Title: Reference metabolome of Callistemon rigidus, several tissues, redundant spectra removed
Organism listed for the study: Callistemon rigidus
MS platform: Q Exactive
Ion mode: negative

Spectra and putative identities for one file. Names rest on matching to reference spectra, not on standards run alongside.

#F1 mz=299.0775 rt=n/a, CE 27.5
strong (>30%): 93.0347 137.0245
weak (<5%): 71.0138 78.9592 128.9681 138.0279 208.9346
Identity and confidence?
Ion C13H15O8-, likely [M-H]- of C13H16O8; structure open. Class: Organooxygen compounds.
Peak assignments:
- 137.0245 C7H5O3-
- 93.0347 C6H5O-
Candidates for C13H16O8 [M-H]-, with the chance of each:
- Benzoic acid + 1O, O-Hex, O=C(O)c1ccc(OC2OC(CO)C(O)C(O)C2O)cc1 (15%)
- other (85%)

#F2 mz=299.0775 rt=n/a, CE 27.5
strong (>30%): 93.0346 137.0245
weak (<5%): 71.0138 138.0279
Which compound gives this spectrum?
Ion C13H15O8-, likely [M-H]- of C13H16O8; structure open. Class: Organooxygen compounds.
Peak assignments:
- 137.0245 C7H5O3-
- 93.0346 C6H5O-
Candidates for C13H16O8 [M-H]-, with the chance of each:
- Benzoic acid + 1O, O-Hex, O=C(O)c1ccc(OC2OC(CO)C(O)C(O)C2O)cc1 (15%)
- other (85%)

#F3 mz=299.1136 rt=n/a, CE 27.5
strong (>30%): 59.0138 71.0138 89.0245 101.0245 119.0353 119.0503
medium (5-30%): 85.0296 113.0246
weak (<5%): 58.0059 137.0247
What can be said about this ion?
C14H20O7, seen as [M-H]-. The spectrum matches Salidroside, OCC1OC(OCCc2ccc(O)cc2)C(O)C(O)C1O (MSI level 2). Regioisomers cannot be ruled out by MS2.
Peak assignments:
- 119.0503 C8H7O-
- 119.0353 C4H7O4-
- 113.0246 C5H5O3-
- 101.0245 C4H5O3-
- 89.0245 C3H5O3-
- 85.0296 C4H5O2-
- 71.0138 C3H3O2-
- 59.0138 C2H3O2-

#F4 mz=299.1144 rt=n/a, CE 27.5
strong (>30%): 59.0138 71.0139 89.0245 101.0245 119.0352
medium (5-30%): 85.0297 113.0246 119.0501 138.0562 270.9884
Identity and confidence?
[M-H]- of C14H20O7. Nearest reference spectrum Salidroside, OCC1OC(OCCc2ccc(O)cc2)C(O)C(O)C1O; the fit is partial, so an isomer is as likely.
Peak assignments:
- 119.0501 C8H7O-
- 119.0352 C4H7O4-
- 113.0246 C5H5O3-
- 101.0245 C4H5O3-
- 89.0245 C3H5O3-
- 85.0297 C4H5O2-
- 71.0139 C3H3O2-
- 59.0138 C2H3O2-

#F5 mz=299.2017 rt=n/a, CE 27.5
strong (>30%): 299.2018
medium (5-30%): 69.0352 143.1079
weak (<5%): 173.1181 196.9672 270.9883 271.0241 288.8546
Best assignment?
Composition C20H27O2-; not identified further.
Peak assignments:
- 299.2018 C20H27O2- precursor
- 143.1079 C8H15O2-
- 69.0352 C4H5O-

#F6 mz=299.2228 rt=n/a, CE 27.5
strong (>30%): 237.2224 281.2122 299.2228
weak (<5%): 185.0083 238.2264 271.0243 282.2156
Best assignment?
Ion C17H31O4-, likely [M-H]- of C17H32O4; structure open. Class: Fatty Acyls.
Peak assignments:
- 299.2228 C17H31O4- precursor
- 281.2122 C17H29O3-
- 237.2224 C16H29O-
Candidates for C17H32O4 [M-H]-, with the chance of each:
- Heptadecanedioic acid, O=C(O)CCCCCCCCCCCCCCCC(=O)O (48%)
- other (52%)

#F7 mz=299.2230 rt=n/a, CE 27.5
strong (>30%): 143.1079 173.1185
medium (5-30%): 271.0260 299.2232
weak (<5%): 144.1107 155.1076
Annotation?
Ion C17H31O4-, likely [M-H]- of C17H32O4; structure open. Class: Fatty Acyls.
Peak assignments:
- 299.2232 C17H31O4- precursor
- 173.1185 C9H17O3-
- 143.1079 C8H15O2-
Candidates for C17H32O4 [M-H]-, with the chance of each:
- 3-octanoyloxynonanoic acid, CCCCCCCC(=O)OC(CCCCCC)CC(=O)O (30%)
- 9-octanoyloxynonanoic acid, CCCCCCCC(=O)OCCCCCCCCC(=O)O (in silico) (5%)
- 7-methyl-2-octanoyloxyoctanoic acid, CCCCCCCC(=O)OC(CCCCC(C)C)C(=O)O (3%)
- other (62%)

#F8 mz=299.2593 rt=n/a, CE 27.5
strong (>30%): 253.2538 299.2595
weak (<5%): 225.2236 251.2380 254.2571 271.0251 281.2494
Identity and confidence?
Composition C18H35O3-; not identified further. Class: Fatty Acyls.
Peak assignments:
- 299.2595 C18H35O3- precursor
- 253.2538 C17H33O-
- 251.2380 C17H31O-

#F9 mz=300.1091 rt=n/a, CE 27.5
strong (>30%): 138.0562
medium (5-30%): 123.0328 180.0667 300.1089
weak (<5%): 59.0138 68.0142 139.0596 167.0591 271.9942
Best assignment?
Ion C13H18NO7-, likely [M-H]- of C13H19NO7; structure open.
Peak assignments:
- 300.1089 C13H18NO7- precursor
- 180.0667 C9H10NO3-
- 138.0562 C7H8NO2-
Candidates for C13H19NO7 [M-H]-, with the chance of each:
- CCC1=C(C)C(=O)N(C2OC(CO)C(O)C(O)C2O)C1=O (33%)
- other (67%)

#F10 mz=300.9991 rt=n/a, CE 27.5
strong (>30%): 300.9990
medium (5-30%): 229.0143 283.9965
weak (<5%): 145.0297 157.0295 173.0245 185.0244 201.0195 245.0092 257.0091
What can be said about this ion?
[M-H]-, C14H6O8, O=c1oc2c(O)c(O)cc3c(=O)oc4c(O)c(O)cc1c4c23, Ellagic acid [level 2]

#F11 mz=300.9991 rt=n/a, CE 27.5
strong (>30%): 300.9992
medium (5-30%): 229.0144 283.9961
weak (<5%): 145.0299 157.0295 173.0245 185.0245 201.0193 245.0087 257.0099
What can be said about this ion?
[M-H]-, C14H6O8, O=c1oc2c(O)c(O)cc3c(=O)oc4c(O)c(O)cc1c4c23, Ellagic acid [level 2]. Belongs to Phenylpropanoids and polyketides > Tannins.

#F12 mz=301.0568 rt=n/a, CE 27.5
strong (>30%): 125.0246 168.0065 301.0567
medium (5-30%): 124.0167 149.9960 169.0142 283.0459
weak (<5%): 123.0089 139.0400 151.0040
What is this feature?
Ion C12H13O9-, likely [M-H]- of C12H14O9; structure open.
Peak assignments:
- 301.0567 C12H13O9- precursor
- 283.0459 C12H11O8-
- 169.0142 C7H5O5-
- 168.0065 C7H4O5-•
- 125.0246 C6H5O3-
- 124.0167 C6H4O3-•

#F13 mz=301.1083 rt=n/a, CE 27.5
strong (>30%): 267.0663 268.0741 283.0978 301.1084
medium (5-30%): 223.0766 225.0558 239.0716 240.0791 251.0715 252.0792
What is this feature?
Ion C17H17O5-, likely [M-H]- of C17H18O5; structure open.
Peak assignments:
- 301.1084 C17H17O5- precursor
- 283.0978 C17H15O4-
- 268.0741 C16H12O4-•
- 267.0663 C16H11O4-
- 252.0792 C16H12O3-•
- 251.0715 C16H11O3-
- 240.0791 C15H12O3-•
- 239.0716 C15H11O3-
- 225.0558 C14H9O3-
- 223.0766 C15H11O2-

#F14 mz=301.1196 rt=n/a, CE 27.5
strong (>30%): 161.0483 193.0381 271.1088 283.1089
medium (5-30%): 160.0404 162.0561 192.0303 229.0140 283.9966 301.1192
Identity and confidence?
Formula C16H18N2O4 ([M-H]-), rings plus double bonds: 9. No structure assigned.
Peak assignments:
- 301.1192 C16H17N2O4- precursor
- 283.1089 C16H15N2O3-
- 271.1088 C15H15N2O3-
- 193.0381 C9H7NO4-•
- 192.0303 C9H6NO4-
- 162.0561 C9H8NO2-
- 161.0483 C9H7NO2-•
- 160.0404 C9H6NO2-

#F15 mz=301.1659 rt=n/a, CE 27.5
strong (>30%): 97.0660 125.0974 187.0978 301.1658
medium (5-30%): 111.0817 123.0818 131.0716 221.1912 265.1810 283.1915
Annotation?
Ion C15H25O6-, likely [M-H]- of C15H26O6; structure open.
Peak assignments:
- 301.1658 C15H25O6- precursor
- 187.0978 C9H15O4-
- 131.0716 C6H11O3-
- 125.0974 C8H13O-
- 123.0818 C8H11O-
- 111.0817 C7H11O-
- 97.0660 C6H9O-
Candidates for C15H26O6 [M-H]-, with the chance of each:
- O=C(O)CCCCCCCC(=O)OCCCCCC(=O)O (in silico) (12%)
- other (88%)

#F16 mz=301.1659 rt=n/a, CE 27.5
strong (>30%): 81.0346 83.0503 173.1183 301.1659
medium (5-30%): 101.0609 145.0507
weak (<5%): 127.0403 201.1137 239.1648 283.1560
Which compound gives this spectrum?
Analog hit: Mono(2-ethyl-5-carboxypentyl) adipate | CCC(CCCC(=O)O)COC(=O)CCCCC(=O)O | [M-H]- | delta +14.0157 | +CH2. So [M-H]- of C15H26O6. Likely change: one more CH2 (methylated form or homolog). The scaffold is a hypothesis.
Peak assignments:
- 301.1659 C15H25O6- precursor
- 173.1183 C9H17O3-
- 145.0507 C6H9O4-
- 127.0403 C6H7O3-
- 101.0609 C5H9O2-
- 83.0503 C5H7O-
- 81.0346 C5H5O-

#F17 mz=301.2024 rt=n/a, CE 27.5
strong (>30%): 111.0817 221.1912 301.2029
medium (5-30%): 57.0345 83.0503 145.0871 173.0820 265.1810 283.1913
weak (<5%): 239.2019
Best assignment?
Best formula C16H30O5 as [M-H]-; not identified further.
Peak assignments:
- 301.2029 C16H29O5- precursor
- 283.1913 C16H27O4-
- 265.1810 C16H25O3-
- 239.2019 C15H27O2-
- 221.1912 C15H25O-
- 173.0820 C8H13O4-
- 145.0871 C7H13O3-
- 111.0817 C7H11O-
- 83.0503 C5H7O-
- 57.0345 C3H5O-

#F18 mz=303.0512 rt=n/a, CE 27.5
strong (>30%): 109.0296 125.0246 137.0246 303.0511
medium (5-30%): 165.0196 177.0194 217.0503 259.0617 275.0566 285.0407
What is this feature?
Composition C15H11O7-; not identified further.
Peak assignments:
- 303.0511 C15H11O7- precursor
- 285.0407 C15H9O6-
- 275.0566 C14H11O6-
- 259.0617 C14H11O5-
- 217.0503 C12H9O4-
- 177.0194 C9H5O4-
- 165.0196 C8H5O4-
- 137.0246 C7H5O3-
- 125.0246 C6H5O3-
- 109.0296 C6H5O2-

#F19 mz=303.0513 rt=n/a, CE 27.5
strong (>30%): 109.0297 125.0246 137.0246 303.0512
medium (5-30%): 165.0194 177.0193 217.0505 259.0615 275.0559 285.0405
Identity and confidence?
Composition C15H11O7-; not identified further.
Peak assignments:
- 303.0512 C15H11O7- precursor
- 285.0405 C15H9O6-
- 275.0559 C14H11O6-
- 259.0615 C14H11O5-
- 217.0505 C12H9O4-
- 177.0193 C9H5O4-
- 165.0194 C8H5O4-
- 137.0246 C7H5O3-
- 125.0246 C6H5O3-
- 109.0297 C6H5O2-

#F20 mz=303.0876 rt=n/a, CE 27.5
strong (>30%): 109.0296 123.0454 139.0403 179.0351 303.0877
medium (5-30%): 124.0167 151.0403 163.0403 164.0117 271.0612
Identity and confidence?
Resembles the [M-H]- spectrum of violaceol i (Cc1cc(O)c(O)c(Oc2cc(C)cc(O)c2O)c1, m/z 261.0768); the precursor differs by +C2H2O. Ion C16H15O6-, neutral C16H16O6. The scaffold is a hypothesis.
Peak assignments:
- 303.0877 C16H15O6- precursor
- 179.0351 C9H7O4-
- 163.0403 C9H7O3-
- 151.0403 C8H7O3-
- 139.0403 C7H7O3-
- 124.0167 C6H4O3-•
- 123.0454 C7H7O2-
- 109.0296 C6H5O2-
